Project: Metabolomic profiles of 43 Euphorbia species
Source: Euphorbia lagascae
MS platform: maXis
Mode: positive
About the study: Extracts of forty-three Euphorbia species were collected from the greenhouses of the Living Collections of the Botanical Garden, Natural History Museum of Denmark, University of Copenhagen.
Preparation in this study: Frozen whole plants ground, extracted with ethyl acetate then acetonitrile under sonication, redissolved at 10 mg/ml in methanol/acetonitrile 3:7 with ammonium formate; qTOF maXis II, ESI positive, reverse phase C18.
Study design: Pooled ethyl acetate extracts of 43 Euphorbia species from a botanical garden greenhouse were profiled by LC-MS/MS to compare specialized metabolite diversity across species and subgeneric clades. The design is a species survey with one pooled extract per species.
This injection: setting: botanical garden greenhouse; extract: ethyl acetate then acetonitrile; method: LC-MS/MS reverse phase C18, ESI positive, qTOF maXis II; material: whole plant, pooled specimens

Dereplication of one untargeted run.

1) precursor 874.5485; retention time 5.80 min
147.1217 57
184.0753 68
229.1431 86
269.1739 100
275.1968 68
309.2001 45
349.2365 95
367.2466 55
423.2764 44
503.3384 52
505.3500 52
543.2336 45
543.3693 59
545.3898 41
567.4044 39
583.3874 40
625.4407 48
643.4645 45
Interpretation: No annotation.

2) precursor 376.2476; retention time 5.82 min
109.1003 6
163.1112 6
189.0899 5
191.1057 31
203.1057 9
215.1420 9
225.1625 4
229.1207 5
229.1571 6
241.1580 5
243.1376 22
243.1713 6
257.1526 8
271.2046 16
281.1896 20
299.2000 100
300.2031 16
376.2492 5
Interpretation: Ion C22H34NO4+, likely [M+NH4]+ of C22H30O4; structure open. Likely class: Prenol lipids. Estimated probability 0.99.
Peak formulas, by exact mass: 109.1003 C8H13+; 163.1112 C11H15O+; 189.0899 C12H13O2+; 191.1057 C12H15O2+; 203.1057 C13H15O2+; 215.1420 C15H19O+; 225.1625 C17H21+; 229.1207 C15H17O2+; 229.1571 C16H21O+; 241.1580 C17H21O+; 243.1713 C17H23O+; 257.1526 C17H21O2+; 271.2046 C19H27O+; 299.2000 C20H27O2+ (C2H7NO2 lost); 376.2492 precursor

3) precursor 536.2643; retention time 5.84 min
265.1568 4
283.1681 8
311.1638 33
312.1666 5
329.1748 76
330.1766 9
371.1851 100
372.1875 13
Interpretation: The ion is C31H38NO7+. Estimated probability 0.96.
Peak formulas, by exact mass: 265.1568 C19H21O+; 283.1681 C19H23O2+; 311.1638 C23H21N+•; 329.1748 C23H23NO+•; 371.1851 C25H25NO2+•

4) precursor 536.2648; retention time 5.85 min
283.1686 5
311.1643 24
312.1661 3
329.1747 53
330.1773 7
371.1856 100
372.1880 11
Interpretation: The ion is C31H38NO7+. Estimated probability 0.96.
Peak formulas, by exact mass: 283.1686 C19H23O2+; 311.1643 C23H21N+•; 329.1747 C23H23NO+•; 371.1856 C25H25NO2+•

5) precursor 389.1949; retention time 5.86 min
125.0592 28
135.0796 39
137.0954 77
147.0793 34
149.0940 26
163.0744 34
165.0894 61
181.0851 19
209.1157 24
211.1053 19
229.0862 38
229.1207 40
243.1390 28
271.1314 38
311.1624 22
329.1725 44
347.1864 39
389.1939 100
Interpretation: The ion is C22H29O6+. Estimated probability 0.92.
Peak formulas, by exact mass: 125.0592 C7H9O2+; 135.0796 C9H11O+; 137.0954 C9H13O+; 147.0793 C10H11O+; 149.0940 C10H13O+; 163.0744 C10H11O2+; 165.0894 C10H13O2+; 181.0851 C10H13O3+; 209.1157 C12H17O3+; 229.1207 C15H17O2+; 271.1314 C17H19O3+; 311.1624 C20H23O3+ (C2H6O3 lost); 329.1725 C20H25O4+ (C2H4O2 lost); 389.1939 precursor

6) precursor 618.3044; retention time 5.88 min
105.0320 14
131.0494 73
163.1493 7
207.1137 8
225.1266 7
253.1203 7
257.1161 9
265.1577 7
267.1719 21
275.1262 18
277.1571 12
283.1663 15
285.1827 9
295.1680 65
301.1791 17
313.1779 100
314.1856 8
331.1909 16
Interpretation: Ion C36H44NO8+, likely [M+NH4]+ of C36H40O8; structure open. Estimated probability 0.98.
Peak formulas, by exact mass: 105.0320 C7H5O+; 225.1266 C16H17O+; 253.1203 C17H17O2+; 257.1161 C16H17O3+; 265.1577 C19H21O+; 267.1719 C19H23O+; 275.1262 C16H19O4+; 277.1571 C20H21O+; 283.1663 C19H23O2+; 285.1827 C19H25O2+; 295.1680 C20H23O2+; 301.1791 C19H25O3+; 313.1779 C20H25O3+; 331.1909 C23H25NO+•

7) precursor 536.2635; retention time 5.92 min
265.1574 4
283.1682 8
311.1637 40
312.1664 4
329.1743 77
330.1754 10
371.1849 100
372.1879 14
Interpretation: The ion is C31H38NO7+. Estimated probability 0.96.
Peak formulas, by exact mass: 283.1682 C19H23O2+; 311.1637 C23H21N+•; 329.1743 C23H23NO+•; 371.1849 C25H25NO2+•

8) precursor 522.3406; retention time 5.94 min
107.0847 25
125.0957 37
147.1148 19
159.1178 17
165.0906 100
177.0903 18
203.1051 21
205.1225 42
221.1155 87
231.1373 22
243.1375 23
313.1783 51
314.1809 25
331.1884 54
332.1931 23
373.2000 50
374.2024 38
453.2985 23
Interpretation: Ion C29H48NO7+, likely [M+NH4]+ of C29H44O7; structure open. Estimated probability 0.92.
Peak formulas, by exact mass: 107.0847 C8H11+; 125.0957 C8H13O+; 165.0906 C10H13O2+; 177.0903 C11H13O2+; 203.1051 C13H15O2+; 221.1155 C13H17O3+; 231.1373 C15H19O2+; 331.1884 C20H27O4+
